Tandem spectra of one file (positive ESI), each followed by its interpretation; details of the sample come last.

{"title": 1, "selected_ion_mz": 648.6294, "z": "1+", "msms": [[112.988, 9], [185.894, 10], [186.958, 8], [244.166, 10], [252.269, 16, "C17H34N+"], [264.269, 69, "C18H34N+"], [264.314, 8], [265.194, 7], [265.273, 17], [266.276, 8], [276.215, 9], [282.278, 12, "C18H36NO+"], [395.746, 8], [415.288, 10], [474.330, 7], [491.515, 7, "C34H67O+"], [529.254, 9], [578.523, 7], [592.530, 7], [608.422, 100], [608.480, 7], [609.419, 40], [610.428, 7], [629.227, 7], [630.624, 9, "C42H80NO2+ (loss of H2O)"], [631.601, 9, "C42H79O3+ (loss of NH3)"], [632.638, 8], [646.572, 7]]}
Call: Fragments are those of a ceramide. Mass fits Cer 18:1;O2/24:1, C42H81NO3, as [M+H]+. Double-bond positions are not determined. Eluted at 11.7 min.

{"title": 2, "selected_ion_mz": 740.5195, "z": "1+", "msms": [[120.989, 16], [164.012, 18, "C4H7NO4P+"], [184.073, 14], [185.076, 17], [314.276, 14], [337.269, 15], [357.359, 13], [378.209, 13], [381.295, 27], [385.239, 19, "C24H33O4+"], [423.261, 13], [497.269, 13, "C26H42O7P+"], [558.484, 19], [559.468, 13], [574.514, 15], [577.517, 28, "C37H69O4+"], [578.514, 13, "C36H68NO4+"], [598.525, 15], [599.510, 47], [600.504, 19], [601.513, 17], [603.532, 100, "C39H71O4+"], [604.525, 22], [658.525, 14], [682.466, 22], [697.471, 35], [697.520, 13, "C40H74O7P+ (loss of HNCO)"], [740.526, 36, "C41H75NO8P+ (precursor)"]]}
Call: phosphatidylethanolamine; PE 36:4; C41H74NO8P; [M+H]+. Only the total of carbons and double bonds is known. Eluted at 9.3 min.

{"title": 3, "selected_ion_mz": 566.5526, "z": "1+", "msms": [[93.068, 6], [121.098, 8], [122.096, 7, "C8H12N+"], [217.197, 7], [237.147, 6], [252.268, 12, "C17H34N+"], [252.298, 8], [264.268, 100, "C18H34N+"], [265.272, 31], [279.149, 7], [280.080, 6], [281.296, 19], [282.243, 8, "C17H32NO2+"], [282.279, 49, "C18H36NO+"], [283.278, 12], [284.294, 17, "C18H38NO+"], [285.129, 6], [285.297, 11], [288.215, 6], [299.303, 28], [300.310, 9], [302.304, 8, "C18H40NO2+"], [309.337, 7], [310.309, 48, "C20H40NO+"], [311.313, 12], [327.337, 30], [328.340, 9], [548.531, 9]]}
Call: [M+H]+ of Cer 18:1;O2/18:0, C36H71NO3 (rule-based lipid annotation). Double-bond positions are not determined. Eluted at 11.0 min.

{"title": 4, "selected_ion_mz": 758.5654, "z": "1+", "msms": [[114.017, 7], [184.073, 100, "C5H15NO4P+"], [184.104, 8], [184.887, 7], [193.082, 10], [242.277, 9], [258.142, 8], [266.902, 7], [283.182, 7], [283.259, 8], [339.182, 8], [351.248, 12], [364.211, 8, "C20H30NO5+"], [427.343, 8, "C25H47O5+"], [465.324, 9], [475.343, 7], [487.437, 7, "C29H59O5+"], [558.502, 10], [571.520, 7, "C35H72O3P+"], [589.030, 8], [617.508, 10, "C39H70O3P+"], [629.475, 10], [641.508, 9], [697.989, 7], [698.446, 8], [699.560, 8], [756.997, 8], [758.567, 9, "C42H81NO8P+ (precursor)"]]}
Call: phosphatidylcholine; PC 34:2; C42H80NO8P; [M+H]+. Eluted at 11.4 min.

{"title": 5, "selected_ion_mz": 343.2960, "z": "1+", "msms": [[65.953, 3], [81.069, 4, "C6H9+"], [95.086, 12, "C7H11+"], [96.090, 4], [109.101, 11, "C8H13+"], [117.118, 3], [121.110, 4], [123.119, 3], [127.041, 4], [131.086, 3], [159.074, 4], [165.173, 3], [177.031, 3], [183.174, 9, "C12H23O+"], [184.179, 4], [188.145, 2], [202.118, 3], [234.854, 2], [237.757, 2], [240.055, 3], [240.231, 100, "C15H30NO+"], [241.237, 17], [242.138, 3], [242.243, 3], [251.104, 4], [258.113, 2], [298.172, 3], [327.238, 3]]}
Call: Composition C19H39N2O3+; not identified further. Class: Carboxylic acids and derivatives. Estimated probability 1.00. Eluted at 5.4 min.

{"title": 6, "selected_ion_mz": 650.6423, "z": "1+", "msms": [[108.085, 14], [252.268, 13, "C17H34N+"], [262.252, 17, "C18H32N+"], [264.267, 100, "C18H34N+"], [264.301, 11], [265.273, 27], [266.279, 9], [269.099, 9], [280.230, 10], [282.277, 15, "C18H36NO+"], [283.268, 9], [313.012, 9], [327.360, 13, "C22H47O+"], [364.849, 9], [384.135, 10], [413.280, 10], [439.219, 13], [475.348, 9], [485.412, 12], [495.257, 15], [579.010, 11], [593.197, 9], [594.544, 11], [611.614, 11], [647.469, 18], [648.381, 16], [648.416, 18], [648.453, 12]]}
Call: Cer 18:1;O2/24:0, C42H83NO3, [M+H]+; ceramide by its class-specific fragments. Double-bond positions are not determined. Eluted at 11.5 min.

{"title": 7, "selected_ion_mz": 813.6807, "z": "1+", "msms": [[59.016, 7], [86.098, 8], [137.132, 7, "C10H17+"], [148.931, 9], [151.147, 8, "C11H19+"], [174.023, 9], [184.073, 100, "C5H15NO4P+"], [185.073, 14], [221.232, 7], [247.234, 7], [264.255, 7], [290.996, 8], [326.734, 8], [340.039, 7], [355.167, 8], [438.806, 8], [530.918, 7], [576.529, 7], [577.528, 11], [598.315, 8], [608.545, 7], [629.574, 7], [631.556, 11, "C36H76N2O4P+"], [675.622, 10], [676.646, 8], [688.453, 8], [767.369, 9], [776.437, 7]]}
Call: [M+H]+ of SM 42:2;O2, C47H93N2O6P (rule-based lipid annotation). Eluted at 13.3 min.

{"title": 8, "selected_ion_mz": 650.6415, "z": "1+", "msms": [[109.100, 10, "C8H13+"], [125.133, 11, "C9H17+"], [133.981, 13], [136.127, 10], [148.120, 11], [193.193, 10], [220.979, 10], [264.268, 100, "C18H34N+"], [264.317, 18], [265.270, 36], [266.276, 18], [267.275, 10], [282.278, 28, "C18H36NO+"], [283.283, 16], [289.159, 10], [365.282, 10], [393.409, 12, "C27H53O+"], [419.226, 10], [438.203, 10], [448.414, 11], [459.290, 14], [520.383, 10], [547.393, 11], [604.239, 10], [647.386, 10], [647.478, 17], [648.441, 21], [648.494, 21]]}
Call: Level 3: Cer 18:1;O2/24:0 | C42H83NO3 | [M+H]+. Double-bond positions are not determined. Eluted at 10.5 min.

{"title": 9, "selected_ion_mz": 454.2922, "z": "1+", "msms": [[83.084, 8], [85.100, 7, "C6H13+"], [96.088, 9], [103.075, 6, "C5H11O2+"], [107.967, 5], [109.103, 8, "C8H13+"], [115.957, 6], [123.117, 7, "C9H15+"], [138.070, 7], [139.114, 6], [146.054, 8], [198.058, 5], [202.101, 6], [231.206, 6], [239.241, 8], [247.153, 11], [257.245, 20], [275.934, 7], [282.276, 12], [284.902, 6], [295.996, 6], [305.007, 7], [307.229, 6, "C19H31O3+"], [313.275, 100, "C19H37O3+"], [313.315, 9], [314.278, 18], [357.141, 6], [419.108, 6]]}
Call: lysophosphatidylethanolamine; LPE 16:0; C21H44NO7P; [M+H]+. Eluted at 6.6 min.

{"title": 10, "selected_ion_mz": 446.3621, "z": "1+", "msms": [[91.054, 7, "C7H7+"], [96.884, 5], [103.053, 8], [105.060, 6], [109.102, 6, "C8H13+"], [120.081, 100, "C8H10N+"], [120.107, 6], [121.084, 21], [124.121, 6], [149.033, 6], [149.059, 7, "C9H9O2+"], [164.993, 6], [166.086, 40, "C9H12NO2+"], [167.089, 15], [179.000, 7], [184.179, 5], [194.991, 5], [197.116, 6, "C11H17O3+"], [208.131, 6], [211.141, 5], [240.093, 6], [250.977, 6], [259.120, 5], [345.165, 5], [399.234, 10], [405.342, 5], [444.403, 7], [446.360, 12, "C28H48NO3+ (precursor)"]]}
Call: C28H48NO3+; most likely C28H47NO3 as [M+H]+. No structure assigned. Class: Carboxylic acids and derivatives. Estimated probability 0.93. Eluted at 9.8 min.
Chance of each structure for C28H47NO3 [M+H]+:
2-(nonadecanoylamino)-3-phenylpropanoic acid, CCCCCCCCCCCCCCCCCCC(=O)NC(Cc1ccccc1)C(=O)O (in silico) (11%)
methyl (2S)-2-(octadecanoylamino)-3-phenylpropanoate, CCCCCCCCCCCCCCCCCC(=O)NC(Cc1ccccc1)C(=O)OC (in silico) (8%)
other (81%)

{"title": 11, "selected_ion_mz": 538.5210, "z": "1+", "msms": [[95.091, 10], [107.088, 10], [122.078, 8], [124.942, 7], [125.090, 9], [128.944, 8], [164.112, 7], [171.133, 8], [174.149, 7, "C9H20NO2+"], [192.786, 10], [196.013, 8], [199.097, 9], [208.880, 7], [211.214, 8], [228.140, 7], [254.255, 8], [256.266, 14], [260.168, 11], [264.270, 77, "C18H34N+"], [266.285, 12, "C18H36N+"], [268.027, 8], [281.303, 14], [282.279, 100, "C18H36NO+"], [283.159, 12], [283.280, 13], [284.296, 14, "C18H38NO+"], [303.810, 10], [304.202, 8]]}
Call: Cer 18:1;O2/16:0, C34H67NO3, [M+H]+; ceramide by its class-specific fragments. Double-bond positions are not determined. Eluted at 10.0 min.

{"title": 12, "selected_ion_mz": 538.5174, "z": "1+", "msms": [[93.072, 10], [121.105, 11], [146.032, 14], [159.116, 11, "C12H15+"], [171.887, 12], [252.265, 11], [254.253, 9], [256.261, 9], [262.251, 14, "C18H32N+"], [263.283, 9], [264.267, 90, "C18H34N+"], [265.273, 36], [266.283, 9, "C18H36N+"], [280.306, 11], [281.291, 27], [282.277, 100, "C18H36NO+"], [283.199, 9], [283.281, 45], [284.143, 8], [284.300, 13], [299.299, 19], [299.320, 15], [300.314, 9], [319.171, 12], [319.800, 10], [363.797, 14], [421.270, 9], [536.612, 9]]}
Call: Level 3: Cer 18:1;O2/16:0 | C34H67NO3 | [M+H]+. Eluted at 11.6 min.

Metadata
Source given for the study: Homo sapiens
Acquired on: maXis
Preparation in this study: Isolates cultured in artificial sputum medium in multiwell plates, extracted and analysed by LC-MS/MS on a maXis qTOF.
Material: culture
Medium: artificial sputum medium
Study: CF Strains ASM Media
Accession: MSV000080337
